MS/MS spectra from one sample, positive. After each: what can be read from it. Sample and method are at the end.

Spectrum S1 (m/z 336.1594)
strong (>30%): 107.0495 [C7H7O+] 124.0759 [C7H10NO+] 176.0706 [C10H10NO2+] 230.1175 [C14H16NO2+] 336.1591 [C21H22NO3+ precursor]
medium (5-30%): 102.0916 [C5H12NO+] 148.0756 [C9H10NO+] 201.1232 318.1807
weak (<5%): 84.0813 130.0649 144.1018 243.1339 276.1710
Interpretation: C21H22NO3+; most likely C21H21NO3 as [M+H]+. No structure assigned. RT 254 s.
Possible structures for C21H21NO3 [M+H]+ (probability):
0.47 2-[[bis[(2-hydroxyphenyl)methyl]amino]methyl]phenol, Oc1ccccc1CN(Cc1ccccc1O)Cc1ccccc1O
0.53 none of these

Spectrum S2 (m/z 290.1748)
strong (>30%): 164.0704 [C9H10NO2+] 190.0861 [C11H12NO2+] 202.1225 [C13H16NO+ (loss of C4H8O2)] 216.1017 [C13H14NO2+ (loss of C4H10O)] 230.1537 [C15H20NO+ (loss of C2H4O2)] 272.1642 [C17H22NO2+ (loss of H2O)] 290.1750 [C17H24NO3+ precursor]
medium (5-30%): 95.0860 [C7H11+] 122.0601 [C7H8NO+] 148.0755 [C9H10NO+] 174.0912 [C11H12NO+] 178.0861 [C10H12NO2+] 244.1329 [C15H18NO2+ (loss of C2H6O)] 248.1642 [C15H22NO2+ (loss of C2H2O)]
Interpretation: Composition C17H24NO3+; not identified further. RT 256 s.

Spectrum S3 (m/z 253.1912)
strong (>30%): 121.0649 [C8H9O+] 138.0913 [C8H12NO+] 208.1331 [C12H18NO2+ (loss of C2H7N)]
medium (5-30%): 212.1473
weak (<5%): 81.0340 86.0971 87.1002 91.0547 93.0703 98.9845 113.0602 135.0805 211.1435 221.1282
Interpretation: Composition C14H25N2O2+; not identified further. RT 237 s.

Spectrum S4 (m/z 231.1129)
strong (>30%): 86.0606 [C4H8NO+] 114.0552 [C5H8NO2+] 118.0653 [C8H8N+] 157.0760 [C10H9N2+ (loss of C3H6O2)] 158.0600 [C10H8NO+ (loss of C3H7NO)] 175.0865 [C10H11N2O+ (loss of C3H4O)]
medium (5-30%): 130.0652 [C9H8N+] 144.0807 [C10H10N+ (loss of C3H5NO2)] 185.1073 [C12H13N2+ (loss of CH2O2)] 213.1023 [C13H13N2O+ (loss of H2O)] 231.1129 [C13H15N2O2+ precursor]
weak (<5%): 84.0814 105.0701 186.1485
Interpretation: Composition C13H15N2O2+; not identified further. RT 253 s.

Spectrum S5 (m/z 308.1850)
strong (>30%): 122.0602 [C7H8NO+] 148.0756 [C9H10NO+] 164.0705 [C9H10NO2+] 174.0913 [C11H12NO+] 178.0862 [C10H12NO2+] 190.0862 [C11H12NO2+] 202.1225 [C13H16NO+] 216.1018 230.1537 [C15H20NO+ (loss of C2H6O3)] 272.1642 [C17H22NO2+ (loss of 2 H2O)]
medium (5-30%): 95.0860 [C7H11+] 202.0863 248.1643 [C15H22NO2+ (loss of C2H4O2)] 260.1644 [C16H22NO2+ (loss of CH4O2)]
Interpretation: C17H26NO4+; most likely C17H25NO4 as [M+H]+. No structure assigned. RT 257 s.

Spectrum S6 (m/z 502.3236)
strong (>30%): 201.1232 [C9H17N2O3+] 257.1493 [C12H21N2O4+]
medium (5-30%): 84.0814 [C5H10N+] 100.0396 [C4H6NO2+] 102.0917 [C5H12NO+] 154.0863 [C8H12NO2+] 158.1175 [C8H16NO2+] 165.1022 [C9H13N2O+] 283.1287 [C13H19N2O5+]
weak (<5%): 112.0394 137.1071 138.0913 183.1123 457.2659 [C21H37N4O7+ (loss of C2H7N)]
Interpretation: C23H44N5O7+; most likely C23H43N5O7 as [M+H]+. No structure assigned. RT 235 s.

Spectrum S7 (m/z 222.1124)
strong (>30%): 121.0649 [C8H9O+] 180.1017 [C10H14NO2+ (loss of C2H2O)]
medium (5-30%): 87.0445 [C4H7O2+] 111.9685 128.0706 [C6H10NO2+ (loss of C6H6O)] 139.9632 149.0791 157.9737 163.0752 [C10H11O2+ (loss of C2H5NO)] 222.1121 [C12H16NO3+ precursor]
weak (<5%): 122.0682 129.0741 138.0914 181.1419
Interpretation: C12H16NO3+; most likely C12H15NO3 as [M+H]+. No structure assigned. RT 249 s.
Possible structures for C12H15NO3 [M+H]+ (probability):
0.43 N,O-Diacetyltyramine, CC(=O)NCCc1ccc(OC(C)=O)cc1
0.57 none of these

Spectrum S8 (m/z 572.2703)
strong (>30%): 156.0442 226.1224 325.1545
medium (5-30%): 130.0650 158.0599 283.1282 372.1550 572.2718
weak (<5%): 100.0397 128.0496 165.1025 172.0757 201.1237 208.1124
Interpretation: No confident match or formula. RT 236 s.

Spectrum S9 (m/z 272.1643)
strong (>30%): 216.1017 [C13H14NO2+ (loss of C4H8)] 230.1537 [C15H20NO+ (loss of C2H2O)] 272.1645 [C17H22NO2+ precursor]
medium (5-30%): 130.0652 [C9H8N+] 131.0730 [C9H9N+•] 144.0444 [C9H6NO+] 164.0704 [C9H10NO2+] 174.0913 [C11H12NO+ (loss of C6H10O)] 178.0863 [C10H12NO2+ (loss of C7H10)] 190.0860 [C11H12NO2+ (loss of C6H10)] 202.0861 [C12H12NO2+ (loss of C5H10)] 204.1018 [C12H14NO2+ (loss of C5H8)] 230.9976 254.1536 [C17H20NO+ (loss of H2O)]
Interpretation: Composition C17H22NO2+; not identified further. Co-elutes with S5, which gives this ion as a fragment: possibly formed in the source. RT 259 s.

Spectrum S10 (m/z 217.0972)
strong (>30%): 100.0396 [C4H6NO2+] 118.0653 [C8H8N+ (loss of C4H5NO2)] 157.0759 [C10H9N2+ (loss of C2H4O2)] 158.0599 [C10H8NO+ (loss of C2H5NO)] 175.0864 [C10H11N2O+ (loss of C2H2O)]
medium (5-30%): 130.0651 [C9H8N+ (loss of C3H5NO2)] 171.0915 [C11H11N2+ (loss of CH2O2)] 199.0863 [C12H11N2O+ (loss of H2O)] 217.0969 [C12H13N2O2+ precursor]
weak (<5%): 105.0703 129.0697
Interpretation: Composition C12H13N2O2+; not identified further. RT 235 s.

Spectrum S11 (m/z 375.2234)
strong (>30%): 161.1283 [C7H17N2O2+] 215.1025 [C9H15N2O4+]
medium (5-30%): 80.0501 [C5H6N+] 84.0449 [C4H6NO+] 84.0813 [C5H10N+] 100.0396 [C4H6NO2+] 112.0395 [C5H6NO2+] 243.1337 [C11H19N2O4+]
weak (<5%): 97.0764 [C5H9N2+] 98.0604 102.0917 138.0549 201.1237 301.0856
Interpretation: C16H31N4O6+; most likely C16H30N4O6 as [M+H]+. No structure assigned. RT 228 s.

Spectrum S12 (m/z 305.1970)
strong (>30%): 144.0807 [C10H10N+] 161.1072 [C10H13N2+]
medium (5-30%): 218.1286 [C12H16N3O+ (loss of C4H9NO)] 260.1390 [C14H18N3O2+ (loss of C2H7N)]
weak (<5%): 90.9771 100.0397 132.1019 [C6H14NO2+] 200.1642 242.1283 253.8804
Interpretation: C16H25N4O2+; most likely C16H21N3O2 as [M+NH4]+. No structure assigned. RT 238 s.
Possible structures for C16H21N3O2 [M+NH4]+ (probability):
0.20 N-[2-[2-(1H-indol-3-yl)ethylamino]-2-oxoethyl]butanamide, CCCC(=O)NCC(=O)NCCc1c[nH]c2ccccc12
0.16 CC(=O)NCCCC(=O)NCCc1c[nH]c2ccccc12 (in silico)
0.07 CC(C)C(=O)NCC(=O)NCCc1c[nH]c2ccccc12
0.57 none of these

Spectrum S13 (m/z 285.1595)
strong (>30%): 285.1594 [C17H21N2O2+ precursor]
medium (5-30%): 84.0812 [C5H10N+] 126.0914 [C7H12NO+] 130.0651 [C9H8N+] 156.0442 [C10H6NO+] 182.0963 [C13H12N+] 208.1119 [C15H14N+ (loss of C2H7NO2)] 225.1383 [C15H17N2+ (loss of C2H4O2)] 226.1223 [C15H16NO+ (loss of C2H5NO)] 243.1489 [C15H19N2O+ (loss of C2H2O)]
weak (<5%): 132.0807 [C9H10N+] 166.0649 [C12H8N+] 196.1123 [C14H14N+ (loss of C3H7NO2)] 267.1489 [C17H19N2O+ (loss of H2O)]
Interpretation: C17H21N2O2+; most likely C17H20N2O2 as [M+H]+. No structure assigned. RT 262 s.

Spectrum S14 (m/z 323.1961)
strong (>30%): 270.1485 [C17H20NO2+ (loss of 2 H2O + NH3)] 288.1590 [C17H22NO3+ (loss of H2O + NH3)]
medium (5-30%): 216.1380 [C14H18NO+] 228.1381 [C15H18NO+ (loss of C2H9NO3)] 229.1220 [C15H17O2+ (loss of C2H10N2O2)] 232.0966
weak (<5%): 174.1275 190.0862 220.0967 242.1172 [C15H16NO2+ (loss of C2H11NO2)] 244.1328 255.1258 258.1486 [C16H20NO2+ (loss of CH7NO2)] 306.1694
Interpretation: Best ion formula, uncertain: C17H27N2O4+. RT 242 s.

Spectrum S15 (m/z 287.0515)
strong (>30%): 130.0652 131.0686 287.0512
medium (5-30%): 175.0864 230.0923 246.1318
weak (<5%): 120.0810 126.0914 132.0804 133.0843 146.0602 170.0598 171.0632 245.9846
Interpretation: Formula only (level 4): C8H10ClF3N4O2, [M+H]+. RT 248 s.

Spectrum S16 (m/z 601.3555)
strong (>30%): 84.0813 [C5H10N+] 201.1233 [C9H17N2O3+] 401.2393 [C18H33N4O6+] 601.3553 [C27H49N6O9+ precursor]
medium (5-30%): 100.0397 [C4H6NO2+] 102.0917 [C5H12NO+] 137.1073 [C8H13N2+] 138.0913 [C8H12NO+] 154.0862 [C8H12NO2+] 165.1021 [C9H13N2O+] 166.0862 [C9H12NO2+] 168.1017 [C9H14NO2+] 183.1127 [C9H15N2O2+] 283.1285 [C13H19N2O5+]
Interpretation: [M+H]+, C27H48N6O9, O=C1CCC(=O)N(O)CCCCCNC(=O)CCC(=O)N(O)CCCCCNC(=O)CCC(=O)N(O)CCCCCN1, deferrioxamine E [level 2]. RT 223 s.

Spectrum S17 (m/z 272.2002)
strong (>30%): 272.2007 [C18H26NO+ precursor]
medium (5-30%): 120.0809 [C8H10N+] 121.0887 [C8H11N+•] 213.0907 254.1900 [C18H24N+ (loss of H2O)]
weak (<5%): 100.0396 122.0967 [C8H12N+] 134.0963 153.0479 165.1020 166.1061 201.1233 202.0871 202.1267
Interpretation: Composition C18H26NO+; not identified further. RT 242 s.

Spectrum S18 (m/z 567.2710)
strong (>30%): 130.0651 [C9H8N+] 284.1390 [C16H18N3O2+]
medium (5-30%): 132.0807 [C9H10N+] 170.0599 [C11H8NO+]
weak (<5%): 115.0867 118.0653 125.0709 153.0658 155.0814 159.0915 239.1176
Interpretation: Composition C32H35N6O4+; not identified further. RT 239 s.

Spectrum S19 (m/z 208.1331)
strong (>30%): 84.9602 121.0649 [C8H9O+ (loss of C4H9NO)]
medium (5-30%): 102.9705 125.9862 138.0912 [C8H12NO+ (loss of C4H6O)] 143.9967 208.1327 [C12H18NO2+ precursor]
weak (<5%): 91.0547 93.0703 103.0545 120.9809 148.1117 152.0704 162.0072
Interpretation: Composition C12H18NO2+; not identified further. RT 238 s.

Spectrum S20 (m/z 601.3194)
strong (>30%): 201.0870 [C8H13N2O4+] 201.1234 [C9H17N2O3+] 215.1026 [C9H15N2O4+]
medium (5-30%): 84.0449 [C4H6NO+] 84.0814 [C5H10N+] 100.0396 [C4H6NO2+] 112.0395 [C5H6NO2+] 154.0863 [C8H12NO2+] 187.1079 [C8H15N2O3+] 387.2230 401.2015
weak (<5%): 88.0763 165.1022 [C9H13N2O+] 283.1281 [C13H19N2O5+]
Interpretation: C26H45N6O10+; most likely C26H44N6O10 as [M+H]+. No structure assigned. RT 255 s.

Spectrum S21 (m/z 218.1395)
strong (>30%): 150.0773 [C6H8N5+ (loss of C5H8)] 162.0773 [C7H8N5+ (loss of C4H8)]
medium (5-30%): 218.1398 [C11H16N5+ precursor]
weak (<5%): 102.0553 144.0653 153.9367 200.1284
Interpretation: C11H16N5+; most likely C11H15N5 as [M+H]+. No structure assigned. RT 223 s.
Possible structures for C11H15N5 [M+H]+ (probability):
0.26 9-methyl-N-(3-methylbut-2-enyl)purin-6-amine, CC(C)=CCNc1ncnc2c1ncn2C
0.11 N-methyl-N-(3-methylbut-2-enyl)-7H-purin-6-amine, CC(C)=CCN(C)c1ncnc2nc[nH]c12
0.08 CC(C)=CCNc1ncnc2c1cnn2C
0.07 7-methyl-N-(3-methylbut-2-enyl)purin-6-amine, CC(C)=CCNc1ncnc2ncn(C)c12
0.48 none of these

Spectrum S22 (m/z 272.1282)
strong (>30%): 171.0803 [C12H11O+] 213.0908 [C14H13O2+ (loss of C2H5NO)] 230.1174 [C14H16NO2+ (loss of C2H2O)]
medium (5-30%): 130.0651 [C9H8N+] 131.0730 171.0443 [C11H7O2+] 188.1068 [C12H14NO+ (loss of C4H4O2)] 195.0802 [C14H11O+ (loss of C2H7NO2)] 272.1281 [C16H18NO3+ precursor]
weak (<5%): 111.0554 143.0853 158.0596 [C10H8NO+] 185.0956 230.9970
Interpretation: C16H18NO3+; most likely C16H17NO3 as [M+H]+. No structure assigned. RT 264 s.

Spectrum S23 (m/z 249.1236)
strong (>30%): 165.0909 [C10H13O2+ (loss of C3H4N2O)]
medium (5-30%): 150.0676 217.0969 [C12H13N2O2+ (loss of CH4O)] 249.1231 [C13H17N2O3+ precursor]
weak (<5%): 105.0702 121.0648 [C8H9O+] 128.0706 133.0647 135.0808 138.0912 148.0757 204.1012 208.1322 231.1129
Interpretation: C13H17N2O3+; most likely C13H16N2O3 as [M+H]+. No structure assigned. RT 240 s.
Possible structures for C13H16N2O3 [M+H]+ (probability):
0.19 2-cyano-N-[2-(3,4-dimethoxyphenyl)ethyl]acetamide, COc1ccc(CCNC(=O)CC#N)cc1OC
0.81 none of these

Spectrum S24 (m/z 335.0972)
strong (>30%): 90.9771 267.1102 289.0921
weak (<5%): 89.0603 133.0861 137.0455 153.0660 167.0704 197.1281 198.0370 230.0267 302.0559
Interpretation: No annotation. RT 229 s.

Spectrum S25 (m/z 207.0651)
strong (>30%): 161.0596 [C10H9O2+ (loss of CH2O2)] 189.0545 [C11H9O3+ (loss of H2O)] 207.0651 [C11H11O4+ precursor]
medium (5-30%): 109.0287 [C6H5O2+ (loss of C5H6O2)] 125.0234 [C6H5O3+ (loss of C5H6O)] 163.0389 [C9H7O3+ (loss of C2H4O)]
weak (<5%): 81.0341 89.0599 105.0700 115.9640 148.0754 165.1111 179.1178
Interpretation: Composition C11H11O4+; not identified further. RT 252 s.

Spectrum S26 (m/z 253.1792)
strong (>30%): 79.0548 [C6H7+] 85.0653 [C5H9O+] 91.0547 [C7H7+] 93.0703 [C7H9+] 97.0652 [C6H9O+] 111.0808 [C7H11O+] 133.1012 [C10H13+] 137.0961 [C9H13O+] 151.1114 [C10H15O+] 163.1116 [C11H15O+ (loss of C4H10O2)] 180.1382 212.1474 235.1688 [C15H23O2+ (loss of H2O)]
medium (5-30%): 159.1167 [C12H15+ (loss of C3H10O3)]
Interpretation: Precursor ion composition C15H25O3+; no structure assigned. RT 247 s.

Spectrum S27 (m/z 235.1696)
strong (>30%): 135.0804 [C9H11O+]
medium (5-30%): 152.1069 191.0701 194.1174
weak (<5%): 79.0548 85.0653 97.0652 105.0702 [C8H9+] 107.0495 121.0649 163.1115 170.9577 176.1152 235.1679 [C15H23O2+ precursor]
Interpretation: Composition C15H23O2+; not identified further. RT 251 s.

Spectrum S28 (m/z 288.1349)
strong (>30%): 125.0710 [C6H9N2O+] 195.0763 [C9H11N2O3+ (loss of C6H7N)] 201.1232 243.1337
medium (5-30%): 84.0813 [C5H10N+] 100.0396 [C4H6NO2+] 153.0657 [C7H9N2O2+] 165.1021 [C9H13N2O+] 174.0547 [C10H8NO2+] 288.1346 [C15H18N3O3+ precursor]
weak (<5%): 94.0654 137.1073 138.0913 154.0861 [C8H12NO2+]
Interpretation: Composition C15H18N3O3+; not identified further. RT 222 s.

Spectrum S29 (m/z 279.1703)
strong (>30%): 165.0910 [C10H13O2+]
medium (5-30%): 84.0813 [C5H10N+] 91.0547 [C7H7+] 102.0917 [C5H12NO+] 144.0808 [C10H10N+] 145.0843 150.0675 161.1285 [C7H17N2O2+] 182.1175 [C10H16NO2+ (loss of C5H7NO)] 234.1313 238.1436 [C13H20NO3+ (loss of C2H3N)]
weak (<5%): 149.0235 221.1172 [C13H17O3+ (loss of C2H6N2)] 279.1703 [C15H23N2O3+ precursor]
Interpretation: C15H23N2O3+; most likely C15H22N2O3 as [M+H]+. No structure assigned. RT 254 s.

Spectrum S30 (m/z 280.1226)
strong (>30%): 196.0650 [C7H10N5S+ (loss of C5H8O)]
medium (5-30%): 245.0852 [C12H13N4S+ (loss of H2O + NH3)] 262.1118 [C12H16N5S+ (loss of H2O)] 280.1223 [C12H18N5OS+ precursor]
weak (<5%): 148.0615 179.0385 194.0495 208.0649 219.0693 219.1741
Interpretation: C12H18N5OS+; most likely C12H17N5OS as [M+H]+. No structure assigned. RT 265 s.
Possible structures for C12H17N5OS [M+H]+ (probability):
0.19 CSc1nc(NCC=C(C)CO)c2c(ncn2C)n1
0.06 CSc1nc(NCC=C(C)CO)c2ncn(C)c2n1 (in silico)
0.04 CSc1nc(N(C)CC=C(C)CO)c2[nH]cnc2n1 (in silico)
0.71 none of these

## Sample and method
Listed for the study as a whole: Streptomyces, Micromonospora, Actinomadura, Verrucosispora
Instrument: Q Exactive
Time: 7 days
Strain: PTE-024
Method: Q Exactive, C18, positive mode
Material: bacterial culture crude extract
Medium: medium A1
Extract: ethyl acetate
Dataset: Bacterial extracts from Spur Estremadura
